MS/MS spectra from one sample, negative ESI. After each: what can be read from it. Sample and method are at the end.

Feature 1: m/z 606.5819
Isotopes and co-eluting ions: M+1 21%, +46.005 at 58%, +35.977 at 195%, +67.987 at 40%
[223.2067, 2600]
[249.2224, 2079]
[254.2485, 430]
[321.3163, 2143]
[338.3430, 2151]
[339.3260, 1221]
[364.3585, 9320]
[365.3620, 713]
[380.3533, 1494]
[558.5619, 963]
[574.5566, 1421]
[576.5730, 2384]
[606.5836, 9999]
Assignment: The ion is C39H76NO3-. Likely class: Sphingolipids. Observed at 1066 s. Energy setting: 30.
Fragment ions: m/z 223.2067 C15H27O-; m/z 249.2224 C17H29O-; m/z 254.2485 C16H32NO-; m/z 321.3163 C22H41O-; m/z 338.3430 C22H44NO-; m/z 339.3260 C22H43O2-; m/z 364.3585 C24H46NO-; m/z 380.3533 C24H46NO2-; m/z 558.5619 C38H72NO- loss of CH4O2; m/z 574.5566 C38H72NO2- loss of CH4O; m/z 576.5730 C38H74NO2- loss of CH2O; m/z 606.5836 C39H76NO3- precursor

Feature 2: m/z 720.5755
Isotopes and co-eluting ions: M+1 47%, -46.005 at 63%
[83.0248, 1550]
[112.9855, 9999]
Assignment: The ion is C41H77F3NO5-. Another ion of the same compound would help confirm this. Observed at 1066 s. Energy setting: 30.
Fragment ions: m/z 112.9855 C2F3O2-

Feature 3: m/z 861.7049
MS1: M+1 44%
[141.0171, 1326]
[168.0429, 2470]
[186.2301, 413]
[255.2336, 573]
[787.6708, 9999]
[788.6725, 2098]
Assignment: Lipid SM 41:0;O2 (C46H95N2O6P, [M+CH3COO]-); chains and positions are not fixed. Observed at 1068 s. Energy setting: 30.
Fragment ions: m/z 168.0429 C4H11NO4P-; m/z 255.2336 C16H31O2-; m/z 787.6708 C45H92N2O6P- loss of C3H6O2

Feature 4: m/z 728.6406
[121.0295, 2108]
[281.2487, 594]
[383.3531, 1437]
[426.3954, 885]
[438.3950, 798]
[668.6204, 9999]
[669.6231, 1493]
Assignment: C43H86NO7-; most likely C41H83NO5 as [M+CH3COO]-. No structure assigned. Likely class: Sphingolipids. Observed at 1070 s. Energy setting: 30.
Fragment ions: m/z 121.0295 C7H5O2-; m/z 281.2487 C18H33O2-; m/z 383.3531 C24H47O3-; m/z 426.3954 C26H52NO3-; m/z 438.3950 C27H52NO3-; m/z 668.6204 C41H82NO5- loss of C2H4O2

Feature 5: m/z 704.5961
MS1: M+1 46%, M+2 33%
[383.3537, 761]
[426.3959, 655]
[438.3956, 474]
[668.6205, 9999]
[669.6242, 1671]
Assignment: Lipid Cer 41:0;O4 (C41H83NO5, [M+Cl]-); chains and positions are not fixed. Observed at 1072 s. Energy setting: 30.
Fragment ions: m/z 383.3537 C24H47O3-; m/z 426.3959 C26H52NO3-; m/z 668.6205 C41H82NO5- loss of HCl

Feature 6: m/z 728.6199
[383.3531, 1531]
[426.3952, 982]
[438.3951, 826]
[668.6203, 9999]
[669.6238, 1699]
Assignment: Precursor ion composition C46H82NO5-; no structure assigned. Observed at 1072 s. Energy setting: 30.
Fragment ions: m/z 383.3531 C24H47O3-; m/z 426.3952 C26H52NO3-; m/z 438.3951 C27H52NO3-

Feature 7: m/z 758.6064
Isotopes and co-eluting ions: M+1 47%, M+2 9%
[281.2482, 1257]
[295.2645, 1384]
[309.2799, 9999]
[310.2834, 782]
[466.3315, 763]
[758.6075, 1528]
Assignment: The ion is C43H85NO7P-. Observed at 1072 s. Energy setting: 30.
Fragment ions: m/z 281.2482 C18H33O2-; m/z 295.2645 C19H35O2-; m/z 309.2799 C20H37O2-; m/z 466.3315 C23H49NO6P-; m/z 758.6075 C43H85NO7P- precursor

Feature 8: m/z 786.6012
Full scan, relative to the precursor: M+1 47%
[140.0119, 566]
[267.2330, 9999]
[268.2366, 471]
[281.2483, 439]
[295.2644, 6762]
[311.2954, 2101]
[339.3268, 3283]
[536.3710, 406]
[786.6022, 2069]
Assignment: Level 3: PE 39:1 | C44H86NO8P | [M-H]-. Observed at 1073 s. Energy setting: 30.
Fragment ions: m/z 140.0119 C2H7NO4P-; m/z 267.2330 C17H31O2-; m/z 281.2483 C18H33O2-; m/z 295.2644 C19H35O2-; m/z 311.2954 C20H39O2-; m/z 339.3268 C22H43O2-; m/z 536.3710 C27H55NO7P-; m/z 786.6022 C44H85NO8P- precursor

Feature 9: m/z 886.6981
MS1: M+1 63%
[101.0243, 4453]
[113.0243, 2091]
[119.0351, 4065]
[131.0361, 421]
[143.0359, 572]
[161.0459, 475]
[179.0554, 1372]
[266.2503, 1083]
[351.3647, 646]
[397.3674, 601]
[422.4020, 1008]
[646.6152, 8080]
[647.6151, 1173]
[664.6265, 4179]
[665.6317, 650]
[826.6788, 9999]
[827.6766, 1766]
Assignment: C50H96NO11-; most likely C48H93NO9 as [M+CH3COO]-. No structure assigned. Likely class: Sphingolipids. Observed at 1073 s. Energy setting: 30.
Fragment ions: m/z 101.0243 C4H5O3-; m/z 113.0243 C5H5O3-; m/z 119.0351 C4H7O4-; m/z 143.0359 C6H7O4-; m/z 161.0459 C6H9O5-; m/z 179.0554 C6H11O6-; m/z 646.6152 C42H80NO3-; m/z 664.6265 C42H82NO4-; m/z 826.6788 C48H92NO9- loss of C2H4O2

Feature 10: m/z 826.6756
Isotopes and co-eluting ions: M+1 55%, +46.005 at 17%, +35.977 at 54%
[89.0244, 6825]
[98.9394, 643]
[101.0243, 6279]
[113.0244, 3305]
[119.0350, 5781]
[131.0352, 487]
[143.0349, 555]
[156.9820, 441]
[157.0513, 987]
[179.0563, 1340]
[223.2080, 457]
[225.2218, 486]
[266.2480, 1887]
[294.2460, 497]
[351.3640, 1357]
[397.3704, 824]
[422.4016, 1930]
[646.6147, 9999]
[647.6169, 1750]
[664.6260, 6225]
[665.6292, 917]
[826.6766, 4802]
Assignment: C48H92NO9-; most likely C48H93NO9 as [M-H]-. No structure assigned. Observed at 1075 s. Energy setting: 30.
Fragment ions: m/z 89.0244 C3H5O3-; m/z 101.0243 C4H5O3-; m/z 113.0244 C5H5O3-; m/z 119.0350 C4H7O4-; m/z 131.0352 C5H7O4-; m/z 143.0349 C6H7O4-; m/z 157.0513 C7H9O4-; m/z 179.0563 C6H11O6-; m/z 225.2218 C15H29O-; m/z 351.3640 C24H47O-; m/z 422.4016 C27H52NO2-; m/z 646.6147 C42H80NO3-; m/z 664.6260 C42H82NO4-; m/z 826.6766 C48H92NO9- precursor

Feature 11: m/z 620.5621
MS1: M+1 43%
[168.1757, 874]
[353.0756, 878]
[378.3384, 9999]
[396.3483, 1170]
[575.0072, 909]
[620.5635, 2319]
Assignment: The ion is C39H74NO4-. Observed at 1077 s. Energy setting: 30.
Fragment ions: m/z 168.1757 C11H22N-; m/z 378.3384 C24H44NO2-; m/z 396.3483 C24H46NO3-; m/z 620.5635 C39H74NO4- precursor

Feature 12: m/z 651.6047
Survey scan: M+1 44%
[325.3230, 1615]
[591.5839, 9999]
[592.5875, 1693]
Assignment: C40H79N2O4-; most likely C38H76N2O2 as [M+CH3COO]-. No structure assigned. Observed at 1079 s. Energy setting: 30.
Ranked candidates for C38H76N2O2 [M+CH3COO]-: CCCCCCCCCCCCCCCCCC(=O)NCCNC(=O)CCCCCCCCCCCCCCCCC 31%; other 69%
Fragment ions: m/z 325.3230 C20H41N2O-; m/z 591.5839 C38H75N2O2- loss of C2H4O2

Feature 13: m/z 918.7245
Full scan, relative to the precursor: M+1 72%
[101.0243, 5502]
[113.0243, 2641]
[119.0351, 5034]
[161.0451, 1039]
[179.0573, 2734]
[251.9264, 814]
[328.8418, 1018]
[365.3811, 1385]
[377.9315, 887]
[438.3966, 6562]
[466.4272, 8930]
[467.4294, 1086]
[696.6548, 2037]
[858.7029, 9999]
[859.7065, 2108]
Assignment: C51H100NO12-; most likely C49H97NO10 as [M+CH3COO]-. No structure assigned. Observed at 1080 s. Energy setting: 30.
Fragment ions: m/z 101.0243 C4H5O3-; m/z 113.0243 C5H5O3-; m/z 119.0351 C4H7O4-; m/z 161.0451 C6H9O5-; m/z 438.3966 C27H52NO3-; m/z 466.4272 C29H56NO3-; m/z 858.7029 C49H96NO10- loss of C2H4O2

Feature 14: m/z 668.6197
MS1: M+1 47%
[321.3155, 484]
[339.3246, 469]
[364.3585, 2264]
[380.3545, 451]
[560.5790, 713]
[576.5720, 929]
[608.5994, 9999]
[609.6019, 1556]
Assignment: Lipid Cer 39:0;O2 (C39H79NO3, [M+CH3COO]-); chains and positions are not fixed. Observed at 1087 s. Energy setting: 30.
Fragment ions: m/z 321.3155 C22H41O-; m/z 364.3585 C24H46NO-; m/z 380.3545 C24H46NO2-; m/z 560.5790 C38H74NO-; m/z 576.5720 C38H74NO2- loss of C3H8O3; m/z 608.5994 C39H78NO3- loss of C2H4O2

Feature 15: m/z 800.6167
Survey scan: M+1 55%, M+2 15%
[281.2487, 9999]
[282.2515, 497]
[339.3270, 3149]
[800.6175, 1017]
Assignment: phosphatidylethanolamine; PE 18:1_22:0; C45H88NO8P; [M-H]-. Observed at 1090 s. Energy setting: 30.
Fragment ions: m/z 281.2487 C18H33O2-; m/z 339.3270 C22H43O2-; m/z 800.6175 C45H87NO8P- precursor

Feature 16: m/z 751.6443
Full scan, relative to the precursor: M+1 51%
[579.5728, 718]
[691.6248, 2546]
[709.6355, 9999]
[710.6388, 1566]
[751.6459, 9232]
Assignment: The ion is C46H87O7-. Observed at 1091 s. Energy setting: 30.
Fragment ions: m/z 579.5728 C38H75O3-; m/z 691.6248 C44H83O5- loss of C2H4O2; m/z 709.6355 C44H85O6- loss of C2H2O; m/z 751.6459 C46H87O7- precursor

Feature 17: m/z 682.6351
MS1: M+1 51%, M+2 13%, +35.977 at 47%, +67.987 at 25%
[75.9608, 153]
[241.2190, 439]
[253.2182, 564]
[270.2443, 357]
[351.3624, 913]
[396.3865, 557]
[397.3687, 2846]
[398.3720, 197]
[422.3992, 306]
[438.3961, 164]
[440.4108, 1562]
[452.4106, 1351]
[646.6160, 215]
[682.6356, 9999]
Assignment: The ion is C42H84NO5-. Likely class: Sphingolipids. Observed at 1092 s. Energy setting: 30.
Fragment ions: m/z 253.2182 C16H29O2-; m/z 270.2443 C16H32NO2-; m/z 351.3624 C24H47O-; m/z 397.3687 C25H49O3-; m/z 438.3961 C27H52NO3-; m/z 440.4108 C27H54NO3-; m/z 452.4106 C28H54NO3-; m/z 646.6160 C42H80NO3- loss of 2 H2O; m/z 682.6356 C42H84NO5- precursor

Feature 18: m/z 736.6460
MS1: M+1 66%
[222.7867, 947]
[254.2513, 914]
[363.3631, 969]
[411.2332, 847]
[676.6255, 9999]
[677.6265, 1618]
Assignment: C45H86NO6-; most likely C43H83NO4 as [M+CH3COO]-. No structure assigned. Observed at 1092 s. Energy setting: 30.
Fragment ions: m/z 363.3631 C25H47O-; m/z 676.6255 C43H82NO4- loss of C2H4O2

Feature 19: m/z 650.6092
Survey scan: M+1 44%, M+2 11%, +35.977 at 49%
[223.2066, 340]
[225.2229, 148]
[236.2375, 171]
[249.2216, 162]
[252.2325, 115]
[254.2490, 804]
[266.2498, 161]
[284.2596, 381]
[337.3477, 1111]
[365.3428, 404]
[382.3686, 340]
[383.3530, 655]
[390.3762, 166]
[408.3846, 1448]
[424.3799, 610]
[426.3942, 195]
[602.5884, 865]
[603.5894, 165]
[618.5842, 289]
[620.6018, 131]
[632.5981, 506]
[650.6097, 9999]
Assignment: The ion is C41H80NO4-. Observed at 1093 s. Energy setting: 30.
Fragment ions: m/z 223.2066 C15H27O-; m/z 225.2229 C15H29O-; m/z 236.2375 C16H30N-; m/z 249.2216 C17H29O-; m/z 252.2325 C16H30NO-; m/z 254.2490 C16H32NO-; m/z 266.2498 C17H32NO-; m/z 284.2596 C17H34NO2-; m/z 337.3477 C23H45O-; m/z 365.3428 C24H45O2-; m/z 382.3686 C24H48NO2-; m/z 383.3530 C24H47O3-; m/z 408.3846 C26H50NO2-; m/z 424.3799 C26H50NO3-; m/z 426.3942 C26H52NO3-; m/z 602.5884 C40H76NO2- loss of CH4O2; m/z 618.5842 C40H76NO3- loss of CH4O; m/z 632.5981 C41H78NO3- loss of H2O; m/z 650.6097 C41H80NO4- precursor

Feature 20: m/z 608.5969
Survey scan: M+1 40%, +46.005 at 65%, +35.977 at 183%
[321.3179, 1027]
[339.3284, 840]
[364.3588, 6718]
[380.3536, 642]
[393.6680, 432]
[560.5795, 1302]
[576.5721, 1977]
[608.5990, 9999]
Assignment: Lipid Cer 39:0;O2 (C39H79NO3, [M-H]-); chains and positions are not fixed. Observed at 1094 s. Energy setting: 30.
Fragment ions: m/z 364.3588 C24H46NO-; m/z 380.3536 C24H46NO2-; m/z 576.5721 C38H74NO2- loss of CH4O; m/z 608.5990 C39H78NO3- precursor

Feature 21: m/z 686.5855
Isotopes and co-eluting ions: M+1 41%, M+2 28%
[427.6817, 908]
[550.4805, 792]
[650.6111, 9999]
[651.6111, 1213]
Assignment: The ion is C41H81ClNO4-. Another ion of the same compound would help confirm this. Observed at 1095 s. Energy setting: 30.
Fragment ions: m/z 650.6111 C41H80NO4- loss of HCl

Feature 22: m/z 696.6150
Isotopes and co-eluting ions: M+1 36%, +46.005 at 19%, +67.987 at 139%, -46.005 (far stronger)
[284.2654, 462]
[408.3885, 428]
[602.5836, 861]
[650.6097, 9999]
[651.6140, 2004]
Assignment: The ion is C42H82NO6-. Observed at 1097 s. Energy setting: 30.
Fragment ions: m/z 650.6097 C41H80NO4- loss of CH2O2

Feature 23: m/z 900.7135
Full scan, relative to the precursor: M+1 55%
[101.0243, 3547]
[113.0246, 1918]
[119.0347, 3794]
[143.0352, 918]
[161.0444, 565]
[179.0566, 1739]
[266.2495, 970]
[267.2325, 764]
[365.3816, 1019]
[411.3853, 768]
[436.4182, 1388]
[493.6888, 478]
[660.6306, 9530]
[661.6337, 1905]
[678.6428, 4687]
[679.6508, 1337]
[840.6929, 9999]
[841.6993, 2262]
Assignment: C51H98NO11-; most likely C49H95NO9 as [M+CH3COO]-. No structure assigned. Observed at 1101 s. Energy setting: 30.
Fragment ions: m/z 101.0243 C4H5O3-; m/z 113.0246 C5H5O3-; m/z 119.0347 C4H7O4-; m/z 143.0352 C6H7O4-; m/z 179.0566 C6H11O6-; m/z 266.2495 C17H32NO-; m/z 267.2325 C17H31O2-; m/z 411.3853 C26H51O3-; m/z 660.6306 C43H82NO3-; m/z 678.6428 C43H84NO4-; m/z 840.6929 C49H94NO9- loss of C2H4O2

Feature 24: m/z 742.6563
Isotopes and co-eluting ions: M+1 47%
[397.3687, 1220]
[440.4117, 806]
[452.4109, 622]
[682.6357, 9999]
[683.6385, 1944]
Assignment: Lipid Cer 42:0;O4 (C42H85NO5, [M+CH3COO]-); chains and positions are not fixed. Observed at 1102 s. Energy setting: 30.
Fragment ions: m/z 397.3687 C25H49O3-; m/z 440.4117 C27H54NO3-; m/z 452.4109 C28H54NO3-; m/z 682.6357 C42H84NO5- loss of C2H4O2

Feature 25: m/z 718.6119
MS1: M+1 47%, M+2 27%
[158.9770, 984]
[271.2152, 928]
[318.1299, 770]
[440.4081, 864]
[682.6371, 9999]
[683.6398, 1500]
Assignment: Lipid Cer 42:0;O4 (C42H85NO5, [M+Cl]-); chains and positions are not fixed. Observed at 1103 s. Energy setting: 30.
Fragment ions: m/z 682.6371 C42H84NO5- loss of HCl

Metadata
Source: Caenorhabditis elegans
Mass spectrometer: Thermo Orbitrap ID-X Tribrid
Preparation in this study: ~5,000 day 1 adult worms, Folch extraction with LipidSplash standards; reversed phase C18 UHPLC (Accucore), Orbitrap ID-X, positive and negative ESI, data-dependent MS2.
This injection: material: whole worms (day 1 adults); time: day 1 adult; medium: NGM plates with OP50, 51 mM NaCl; method: negative mode lipidomics, C18; genotype: osm-8(dr170) mutant
Study: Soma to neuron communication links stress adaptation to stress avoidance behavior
